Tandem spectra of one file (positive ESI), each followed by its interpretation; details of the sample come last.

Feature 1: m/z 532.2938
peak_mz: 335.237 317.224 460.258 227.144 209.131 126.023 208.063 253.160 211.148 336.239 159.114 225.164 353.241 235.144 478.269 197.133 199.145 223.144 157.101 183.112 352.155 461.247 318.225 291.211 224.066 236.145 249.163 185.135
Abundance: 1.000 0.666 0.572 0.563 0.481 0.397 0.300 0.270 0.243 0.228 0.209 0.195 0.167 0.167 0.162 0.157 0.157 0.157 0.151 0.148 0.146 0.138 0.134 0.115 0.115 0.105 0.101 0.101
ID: Likely formula C26H45NO8S ([M+H]+, ion C26H46NO8S+). Likely class: Steroids and steroid derivatives. Confidence 0.96. Retention time: 3.6 min.
Candidates for C26H45NO8S [M+H]+, with the chance of each: 0.04 CC(CCC(=O)NCCS(=O)(=O)O)C1CCC2(O)C3C(O)CC4CC(O)CC(O)C4(C)C3CCC12C; 0.03 CC(CCC(=O)NCCS(=O)(=O)O)C1CCC2C3C(O)C(O)C4CC(O)CCC4(C)C3CC(O)C12C (in silico); 0.03 CC(CCC(=O)NCCS(=O)(=O)O)C1CCC2C3C(O)CC4CC(O)CC(O)C4(C)C3CC(O)C12C (in silico); 0.90 not listed
Peaks: m/z 317.224 C24H29+; m/z 249.163 C19H21+; m/z 225.164 C17H21+; m/z 211.148 C16H19+; m/z 209.131 C16H17+; m/z 208.063 C7H14NO4S+; m/z 197.133 C15H17+; m/z 185.135 C11H21S+; m/z 157.101 C12H13+; m/z 126.023 C2H8NO3S+

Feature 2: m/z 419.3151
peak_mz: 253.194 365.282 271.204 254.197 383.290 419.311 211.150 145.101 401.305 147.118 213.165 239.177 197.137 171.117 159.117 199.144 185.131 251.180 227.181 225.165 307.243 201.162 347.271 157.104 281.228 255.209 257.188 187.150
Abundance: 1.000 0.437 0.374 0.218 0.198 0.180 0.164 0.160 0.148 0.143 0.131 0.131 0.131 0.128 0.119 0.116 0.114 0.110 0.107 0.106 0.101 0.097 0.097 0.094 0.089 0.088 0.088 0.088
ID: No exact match. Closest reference: Anhydroscymnol, CC(CCC1OCC1CO)C1CCC2C3C(O)CC4CC(O)CCC4(C)C3CC(O)C12C ([M+H-H2O]+ 433.3312), shifted by -14.0157 (-CH2). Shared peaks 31, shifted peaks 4. Ion formula C26H43O4+. Treat the relationship as a lead only. Retention time: 4.7 min.
Peaks: m/z 419.311 C26H43O4+ (precursor); m/z 401.305 C26H41O3+ loss of H2O; m/z 383.290 C26H39O2+ loss of 2 H2O; m/z 365.282 C26H37O+ loss of 3 H2O; m/z 271.204 C19H27O+ loss of C7H16O3; m/z 257.188 C18H25O+ loss of C8H18O3; m/z 255.209 C19H27+ loss of C7H16O4; m/z 227.181 C17H23+ loss of C9H20O4; m/z 225.165 C17H21+ loss of C9H22O4; m/z 213.165 C16H21+; m/z 211.150 C16H19+; m/z 201.162 C15H21+; m/z 187.150 C14H19+; m/z 185.131 C14H17+; m/z 171.117 C13H15+; m/z 159.117 C12H15+; m/z 145.101 C11H13+

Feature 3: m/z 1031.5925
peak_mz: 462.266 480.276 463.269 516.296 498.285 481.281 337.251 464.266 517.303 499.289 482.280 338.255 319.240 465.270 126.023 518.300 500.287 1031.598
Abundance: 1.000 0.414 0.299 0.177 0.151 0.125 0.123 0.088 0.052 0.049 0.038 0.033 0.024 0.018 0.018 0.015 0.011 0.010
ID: The ion is C52H91N2O14S2+. Likely class: Steroids and steroid derivatives. Confidence 1.00. Retention time: 3.8 min.
Candidates for C26H45NO7S [2M+H]+, with the chance of each: 0.30 Taurocholic acid, CC(CCC(=O)NCCS(=O)(=O)O)C1CCC2C3C(O)CC4CC(O)CCC4(C)C3CC(O)C12C; 0.03 CC1CC(O)CC2CC(O)C3C(CC(O)C4(C)C(C(C)CCC(=O)NCCS(=O)(=O)O)CCC34)C12; 0.67 not listed

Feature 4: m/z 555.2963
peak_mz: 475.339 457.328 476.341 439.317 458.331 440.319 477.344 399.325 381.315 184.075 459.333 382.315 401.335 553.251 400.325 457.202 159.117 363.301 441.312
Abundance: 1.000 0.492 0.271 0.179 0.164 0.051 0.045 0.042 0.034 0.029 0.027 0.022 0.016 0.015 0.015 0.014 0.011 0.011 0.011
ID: Likely formula C27H48O8S ([M+Na]+, ion C27H48NaO8S+). Likely class: Steroids and steroid derivatives. Confidence 0.98. Retention time: 4.8 min.
Peaks: m/z 475.339 C27H48NaO5+ loss of SO3; m/z 457.328 C27H46NaO4+ loss of H2O4S; m/z 439.317 C24H48NaO3S+ loss of C3O5

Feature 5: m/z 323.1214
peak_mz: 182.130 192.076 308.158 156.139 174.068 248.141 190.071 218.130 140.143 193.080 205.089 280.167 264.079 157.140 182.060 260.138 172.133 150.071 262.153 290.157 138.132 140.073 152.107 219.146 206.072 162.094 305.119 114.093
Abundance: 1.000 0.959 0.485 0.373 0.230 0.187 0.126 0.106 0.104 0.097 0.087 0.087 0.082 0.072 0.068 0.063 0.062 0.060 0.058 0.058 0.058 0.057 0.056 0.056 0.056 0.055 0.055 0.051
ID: Unknown. Retention time: 2.7 min.

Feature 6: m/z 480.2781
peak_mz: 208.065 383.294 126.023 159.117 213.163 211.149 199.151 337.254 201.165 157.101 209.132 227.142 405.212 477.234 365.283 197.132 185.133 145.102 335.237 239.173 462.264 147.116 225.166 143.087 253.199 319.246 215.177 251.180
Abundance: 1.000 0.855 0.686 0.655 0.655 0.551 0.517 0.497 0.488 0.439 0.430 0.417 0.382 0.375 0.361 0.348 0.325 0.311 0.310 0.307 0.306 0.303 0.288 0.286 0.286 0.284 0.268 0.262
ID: Best ion formula, uncertain: C26H42NO5S+. Likely class: Steroids and steroid derivatives. Confidence 0.87. Retention time: 3.8 min.
Peaks: m/z 462.264 C26H40NO4S+ loss of H2O; m/z 383.294 C26H39O2+ loss of H3NO3S; m/z 365.283 C23H41OS+ loss of C3HNO4; m/z 253.199 C16H29S+; m/z 227.142 C16H19O+; m/z 215.177 C16H23+; m/z 213.163 C16H21+; m/z 211.149 C16H19+; m/z 209.132 C16H17+; m/z 208.065 C7H14NO4S+; m/z 199.151 C12H23S+; m/z 197.132 C15H17+; m/z 185.133 C14H17+; m/z 159.117 C12H15+; m/z 157.101 C12H13+; m/z 147.116 C11H15+; m/z 145.102 C11H13+; m/z 143.087 C8H15S+; m/z 126.023 C2H8NO3S+

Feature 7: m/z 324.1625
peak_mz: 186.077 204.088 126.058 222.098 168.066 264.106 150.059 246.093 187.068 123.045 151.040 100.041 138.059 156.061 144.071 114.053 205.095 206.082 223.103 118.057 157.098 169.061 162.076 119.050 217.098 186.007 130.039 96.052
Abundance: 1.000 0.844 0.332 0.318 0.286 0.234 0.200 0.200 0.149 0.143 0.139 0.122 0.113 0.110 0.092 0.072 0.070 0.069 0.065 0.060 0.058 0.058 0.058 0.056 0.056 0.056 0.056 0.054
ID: No confident match or formula. Retention time: 0.9 min.

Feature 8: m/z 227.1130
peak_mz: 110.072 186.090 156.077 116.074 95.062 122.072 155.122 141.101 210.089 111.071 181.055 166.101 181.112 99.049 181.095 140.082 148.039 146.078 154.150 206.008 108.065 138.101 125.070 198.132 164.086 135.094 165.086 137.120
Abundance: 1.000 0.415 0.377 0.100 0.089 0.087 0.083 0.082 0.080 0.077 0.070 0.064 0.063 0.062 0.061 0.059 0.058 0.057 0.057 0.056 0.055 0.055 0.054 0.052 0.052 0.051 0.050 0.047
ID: The ion is C9H15N4O3+. Likely class: Carboxylic acids and derivatives. Confidence 0.98. Retention time: 1.5 min.
Peaks: m/z 210.089 C9H12N3O3+ loss of NH3; m/z 156.077 C6H10N3O2+ loss of C3H5NO; m/z 148.039 C8H6NO2+ loss of CH9N3O; m/z 141.101 C7H13N2O+ loss of C2H2N2O2; m/z 140.082 C6H10N3O+ loss of C3H5NO2; m/z 138.101 C7H12N3+ loss of C2H3NO3; m/z 125.070 C6H9N2O+ loss of C3H6N2O2; m/z 122.072 C6H8N3+ loss of C3H7NO3; m/z 110.072 C5H8N3+ loss of C4H7NO3; m/z 108.065 C3H10NO3+ loss of C6H5N3; m/z 95.062 C5H7N2+ loss of C4H8N2O3

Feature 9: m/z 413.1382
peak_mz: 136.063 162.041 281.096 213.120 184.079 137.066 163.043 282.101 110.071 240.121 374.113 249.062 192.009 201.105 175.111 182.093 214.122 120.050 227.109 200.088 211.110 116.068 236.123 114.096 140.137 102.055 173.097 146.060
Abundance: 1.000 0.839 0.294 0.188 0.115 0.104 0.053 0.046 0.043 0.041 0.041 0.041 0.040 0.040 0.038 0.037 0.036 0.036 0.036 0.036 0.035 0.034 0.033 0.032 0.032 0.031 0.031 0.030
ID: Tentative: N6-Threonylcarbamoyladenosine (C15H20N6O8, [M+H]+), c1nc(NC(=O)NC(C(=O)O)C(C)O)c2ncn(C3OC(CO)C(O)C3O)c2n1, or a close isomer. Class: Nucleosides, nucleotides, and analogues / Purine nucleosides. Retention time: 2.4 min.
Peaks: m/z 162.041 C6H4N5O+; m/z 136.063 C5H6N5+; m/z 102.055 C4H8NO2+

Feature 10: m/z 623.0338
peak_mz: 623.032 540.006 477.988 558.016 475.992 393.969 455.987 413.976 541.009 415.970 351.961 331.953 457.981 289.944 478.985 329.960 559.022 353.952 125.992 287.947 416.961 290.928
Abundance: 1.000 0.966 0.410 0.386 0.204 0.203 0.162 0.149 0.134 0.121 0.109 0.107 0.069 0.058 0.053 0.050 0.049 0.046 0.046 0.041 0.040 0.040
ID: Unknown. Retention time: 3.9 min.

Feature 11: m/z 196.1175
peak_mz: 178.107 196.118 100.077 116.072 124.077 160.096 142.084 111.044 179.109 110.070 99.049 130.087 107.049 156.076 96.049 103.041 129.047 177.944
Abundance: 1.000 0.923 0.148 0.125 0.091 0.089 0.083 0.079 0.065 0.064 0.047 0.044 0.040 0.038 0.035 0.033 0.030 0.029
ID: Likely formula C7H17NO5 ([M+H]+, ion C7H18NO5+). Confidence 0.91. Retention time: 0.2 min.
Candidates for C7H17NO5 [M+H]+, with the chance of each: 0.34 meglumine, CNCC(O)C(O)C(O)C(O)CO; 0.66 not listed
Peaks: m/z 196.118 C7H18NO5+ (precursor); m/z 178.107 C7H16NO4+ loss of H2O; m/z 160.096 C7H14NO3+ loss of 2 H2O; m/z 130.087 C6H12NO2+ loss of CH6O3; m/z 124.077 C7H10NO+ loss of H8O4; m/z 116.072 C5H10NO2+ loss of C2H8O3; m/z 111.044 C6H7O2+ loss of CH11NO3; m/z 107.049 C7H7O+ loss of H11NO4; m/z 100.077 C5H10NO+ loss of C2H8O4

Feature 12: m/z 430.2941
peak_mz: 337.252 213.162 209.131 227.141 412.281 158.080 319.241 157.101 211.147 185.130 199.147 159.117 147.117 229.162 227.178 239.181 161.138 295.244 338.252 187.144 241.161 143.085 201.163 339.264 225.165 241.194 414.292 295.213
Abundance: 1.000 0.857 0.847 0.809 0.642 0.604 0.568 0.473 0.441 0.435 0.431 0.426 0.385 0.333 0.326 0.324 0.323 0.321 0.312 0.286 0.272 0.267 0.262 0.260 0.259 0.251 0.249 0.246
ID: The ion is C26H40NO4+. Likely class: Steroids and steroid derivatives. Confidence 1.00. Retention time: 4.6 min.
Peaks: m/z 412.281 C26H38NO3+ loss of H2O; m/z 339.264 C24H35O+ loss of C2H5NO3; m/z 337.252 C24H33O+ loss of C2H7NO3; m/z 319.241 C24H31+ loss of C2H9NO4; m/z 295.244 C22H31+ loss of C4H9NO4; m/z 241.194 C18H25+ loss of C8H15NO4; m/z 239.181 C18H23+ loss of C8H17NO4; m/z 227.178 C17H23+; m/z 227.141 C16H19O+; m/z 225.165 C17H21+; m/z 213.162 C16H21+; m/z 211.147 C16H19+; m/z 209.131 C16H17+; m/z 201.163 C15H21+; m/z 199.147 C15H19+; m/z 185.130 C14H17+; m/z 159.117 C12H15+; m/z 158.080 C7H12NO3+; m/z 157.101 C12H13+; m/z 147.117 C11H15+; m/z 143.085 C11H11+

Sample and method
Source given for the study: animalia
Mass spectrometer: maXis
Preparation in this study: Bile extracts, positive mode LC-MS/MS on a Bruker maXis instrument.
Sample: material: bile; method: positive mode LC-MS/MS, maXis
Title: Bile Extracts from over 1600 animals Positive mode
Tags: Bile Acids, Animals, Bile Salts
